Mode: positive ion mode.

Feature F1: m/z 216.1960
57.0705 / 1
70.0655 / 6 [C4H8N+]
76.0759 / 26 [C3H10NO+]
80.9480 / 6
81.0700 / 2
84.0810 / 1
84.9597 / 2
85.0649 / 3 [C5H9O+]
90.9767 / 1
116.1071 / 50 [C6H14NO+]
117.1106 / 1
123.1170 / 2 [C9H15+ (C3H11NO2 lost)]
128.9510 / 3
146.9614 / 1
151.9380 / 1
160.1334 / 1
170.9969 / 2
175.0271 / 7
184.1075 / 1
184.1337 / 1
189.0072 / 9
192.9994 / 3
193.0376 / 11
198.0429 / 10
199.0090 / 1
207.0178 / 4
210.9529 / 1
211.0100 / 1
216.1961 / 100 [C12H26NO2+ precursor]
-> Likely formula C12H25NO2 ([M+H]+, ion C12H26NO2+). tR 0.4 min.
Candidates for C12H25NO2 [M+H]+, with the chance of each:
- 0.17 1-(2-hydroxypropyl)-2,2,6,6-tetramethylpiperidin-4-ol, CC(O)CN1C(C)(C)CC(O)CC1(C)C
- 0.09 1-(3-hydroxypropyl)-2,2,6,6-tetramethylpiperidin-4-ol, CC1(C)CC(O)CC(C)(C)N1CCCO (in silico)
- 0.05 1-(2-methoxyethyl)-2,2,6,6-tetramethylpiperidin-4-ol, COCCN1C(C)(C)CC(O)CC1(C)C
- 0.69 not listed

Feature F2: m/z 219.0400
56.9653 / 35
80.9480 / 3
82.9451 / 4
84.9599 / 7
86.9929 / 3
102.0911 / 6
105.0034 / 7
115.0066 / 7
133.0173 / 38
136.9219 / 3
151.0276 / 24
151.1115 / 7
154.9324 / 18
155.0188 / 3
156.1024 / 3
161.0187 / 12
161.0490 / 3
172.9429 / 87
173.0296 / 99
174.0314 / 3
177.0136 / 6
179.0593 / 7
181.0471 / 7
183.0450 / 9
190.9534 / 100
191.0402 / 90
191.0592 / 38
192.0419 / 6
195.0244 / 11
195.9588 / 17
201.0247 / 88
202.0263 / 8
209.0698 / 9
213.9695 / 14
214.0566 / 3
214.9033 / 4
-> Unknown. tR 0.5 min.

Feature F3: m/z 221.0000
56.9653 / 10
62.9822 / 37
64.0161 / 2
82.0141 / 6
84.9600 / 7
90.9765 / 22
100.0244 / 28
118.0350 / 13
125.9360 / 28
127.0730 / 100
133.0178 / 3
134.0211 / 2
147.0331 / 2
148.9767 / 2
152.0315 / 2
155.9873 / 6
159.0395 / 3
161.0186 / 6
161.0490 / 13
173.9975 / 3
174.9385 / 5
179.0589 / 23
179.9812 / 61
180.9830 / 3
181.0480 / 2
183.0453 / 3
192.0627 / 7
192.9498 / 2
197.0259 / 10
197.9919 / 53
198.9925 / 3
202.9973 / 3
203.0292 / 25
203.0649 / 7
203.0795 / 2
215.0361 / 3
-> Unknown. tR 0.5 min.

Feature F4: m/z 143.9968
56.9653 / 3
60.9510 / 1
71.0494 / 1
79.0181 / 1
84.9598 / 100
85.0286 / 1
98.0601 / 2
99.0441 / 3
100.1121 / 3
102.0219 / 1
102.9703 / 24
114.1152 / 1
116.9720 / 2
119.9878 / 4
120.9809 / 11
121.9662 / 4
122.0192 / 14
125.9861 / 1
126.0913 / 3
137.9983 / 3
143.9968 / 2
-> No confident match or formula. tR 0.6 min.

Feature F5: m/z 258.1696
58.0656 / 84 [C3H8N+]
70.0415 / 2
80.9479 / 6
81.0700 / 7 [C6H9+]
82.9452 / 5
84.0812 / 5 [C5H10N+]
84.9599 / 5
120.9809 / 1
123.1169 / 31 [C9H15+]
124.1209 / 1
140.1434 / 5 [C9H18N+]
142.9385 / 2
193.9534 / 1
194.0744 / 1
213.0429 / 1
216.9518 / 3
231.0710 / 1
234.9626 / 2
235.9978 / 1
258.1699 / 100 [C13H24NO4+ precursor]
-> Likely formula C13H23NO4 ([M+H]+, ion C13H24NO4+). tR 0.6 min.
Candidates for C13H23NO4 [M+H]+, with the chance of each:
- 0.39 4-oxo-4-(2,2,6,6-tetramethylpiperidin-4-yl)oxybutanoic acid, CC1(C)CC(OC(=O)CCC(=O)O)CC(C)(C)N1
- 0.07 COC(=O)CC(=O)OC1CC(C)(C)NC(C)(C)C1
- 0.54 not listed

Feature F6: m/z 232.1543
55.0550 / 2
56.9653 / 2
60.0813 / 14 [C3H10N+]
80.9480 / 4
84.1102 / 2
84.9553 / 2
84.9600 / 11
85.0286 / 100 [C4H5O2+]
107.0785 / 2
108.8966 / 2
150.0503 / 2
164.9208 / 3
165.0505 / 4
168.9725 / 2
173.0814 / 23 [C8H13O4+ (C3H9N lost)]
187.0452 / 9
188.0916 / 2
191.0298 / 4
191.0589 / 2
204.9324 / 2
205.0376 / 6
205.0562 / 12
208.9557 / 9
209.0401 / 9
209.9555 / 2
226.9283 / 2
232.1538 / 39 [C11H22NO4+ precursor]
-> acylcarnitine; CAR 4:0; C11H21NO4; [M+H]+. tR 0.6 min.

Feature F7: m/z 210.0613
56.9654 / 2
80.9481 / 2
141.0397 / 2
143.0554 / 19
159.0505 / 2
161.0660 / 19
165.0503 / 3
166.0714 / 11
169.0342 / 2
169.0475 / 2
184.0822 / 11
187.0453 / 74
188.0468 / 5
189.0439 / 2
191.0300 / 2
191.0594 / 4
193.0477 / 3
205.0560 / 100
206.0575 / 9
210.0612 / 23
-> Not annotated. tR 0.7 min.

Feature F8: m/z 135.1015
55.0547 / 8 [C4H7+ (C2H8O3 lost)]
56.9653 / 11
57.0340 / 2
57.0704 / 1
59.0496 / 100 [C3H7O+ (C3H8O2 lost)]
60.0530 / 1
73.0287 / 1
73.0651 / 16 [C4H9O+ (C2H6O2 lost)]
74.9312 / 1
76.9282 / 14
79.0545 / 1
84.9599 / 3
89.0601 / 1
91.0543 / 4
97.0228 / 5
97.9914 / 5
105.0700 / 1
106.0280 / 5
107.0495 / 1
107.0855 / 10
109.0647 / 1
111.0201 / 3
116.0020 / 3
117.9905 / 4
-> Likely formula C6H14O3 ([M+H]+, ion C6H15O3+). Class: Organooxygen compounds. tR 0.7 min.
Candidates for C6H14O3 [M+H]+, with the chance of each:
- 0.04 Diglyme, COCCOCCOC
- 0.03 poly(propylene glycol) macromolecule, CC(O)COC(C)CO
- 0.03 1,1'-oxydi-2-propanol, CC(O)COCC(C)O
- 0.90 not listed

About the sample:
Source given for the study: environmental samples
MS platform: Q Exactive
Preparation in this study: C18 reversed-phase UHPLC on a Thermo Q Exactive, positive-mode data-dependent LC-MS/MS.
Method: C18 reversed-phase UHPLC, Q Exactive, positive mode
Title: EMP 500 Metabolomics
